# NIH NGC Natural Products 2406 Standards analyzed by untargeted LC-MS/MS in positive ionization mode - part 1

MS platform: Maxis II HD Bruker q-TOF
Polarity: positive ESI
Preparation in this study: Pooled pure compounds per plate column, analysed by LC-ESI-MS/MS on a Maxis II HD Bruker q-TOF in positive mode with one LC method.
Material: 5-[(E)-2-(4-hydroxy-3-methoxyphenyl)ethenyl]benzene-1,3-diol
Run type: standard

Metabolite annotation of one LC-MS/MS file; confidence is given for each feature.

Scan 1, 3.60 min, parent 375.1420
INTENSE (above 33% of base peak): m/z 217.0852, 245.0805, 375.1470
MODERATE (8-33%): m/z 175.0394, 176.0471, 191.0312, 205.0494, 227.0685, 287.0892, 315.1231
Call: Ion C20H23O7+, likely [M+H]+ of C20H22O7; structure open.
Possible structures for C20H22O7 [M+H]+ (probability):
  CC(=O)OC(C)(C)C1Oc2cc3oc(=O)ccc3cc2C1OC(=O)C(C)C 0.23
  CC(=O)OC1c2cc3ccc(=O)oc3cc2OC1C(C)(C)OC(=O)C(C)C (in silico) 0.10
  CC(=O)OC(C)(C)C1Oc2ccc3ccc(=O)oc3c2C1OC(=O)C(C)C 0.04
  something else 0.63
Fragment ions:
  175.0394: C10H7O3+
  205.0494: C11H9O4+ (loss of C9H14O3)
  217.0852: C13H13O3+ (loss of C7H10O4)
  227.0685: C14H11O3+ (loss of C6H12O4)
  245.0805: C14H13O4+ (loss of C6H10O3)
  287.0892: C16H15O5+ (loss of C4H8O2)
  315.1231: C18H19O5+ (loss of C2H4O2)
  375.1470: C20H23O7+ (precursor)

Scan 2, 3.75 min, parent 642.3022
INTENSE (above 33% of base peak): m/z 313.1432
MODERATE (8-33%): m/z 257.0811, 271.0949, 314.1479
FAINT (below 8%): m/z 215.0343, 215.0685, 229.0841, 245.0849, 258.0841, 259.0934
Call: The ion is C38H44NO8+. Class: Coumarins and derivatives.
Fragment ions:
  215.0343: C12H7O4+
  215.0685: C13H11O3+
  229.0841: C14H13O3+
  257.0811: C15H13O4+
  271.0949: C16H15O4+
  313.1432: C19H21O4+

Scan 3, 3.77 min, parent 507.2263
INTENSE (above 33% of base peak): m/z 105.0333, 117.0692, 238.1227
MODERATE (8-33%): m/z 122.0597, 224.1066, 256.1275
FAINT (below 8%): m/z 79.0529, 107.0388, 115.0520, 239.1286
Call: [M+H]+ of C32H30N2O4: Asperphenamate, O=C(NC(COC(=O)C(Cc1ccccc1)NC(=O)c1ccccc1)Cc1ccccc1)c1ccccc1. Class: Carboxylic acids and derivatives.
Possible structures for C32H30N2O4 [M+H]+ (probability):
  Asperphenamate, O=C(NC(COC(=O)C(Cc1ccccc1)NC(=O)c1ccccc1)Cc1ccccc1)c1ccccc1 0.98
  something else 0.02
Fragment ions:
  79.0529: C6H7+ (piece *c1ccccc1)
  105.0333: C7H5O+ benzoyl
  117.0692: C9H9+
  122.0597: C7H8NO+ (piece *NC(=O)c1ccccc1)
  224.1066: C15H14NO+ (piece *C(Cc1ccccc1)NC(=O)c1ccccc1)
  238.1227: C16H16NO+ (piece *CC(Cc1ccccc1)NC(=O)c1ccccc1)

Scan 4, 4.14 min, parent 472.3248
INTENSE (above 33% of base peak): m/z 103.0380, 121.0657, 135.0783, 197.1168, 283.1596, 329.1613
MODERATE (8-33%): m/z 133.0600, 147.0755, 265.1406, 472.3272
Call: The ion is C25H46NO7+.
Fragment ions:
  103.0380: C4H7O3+
  121.0657: C8H9O+
  197.1168: C11H17O3+
  329.1613: C16H25O7+ (loss of C9H21N)
  472.3272: C25H46NO7+ (precursor)
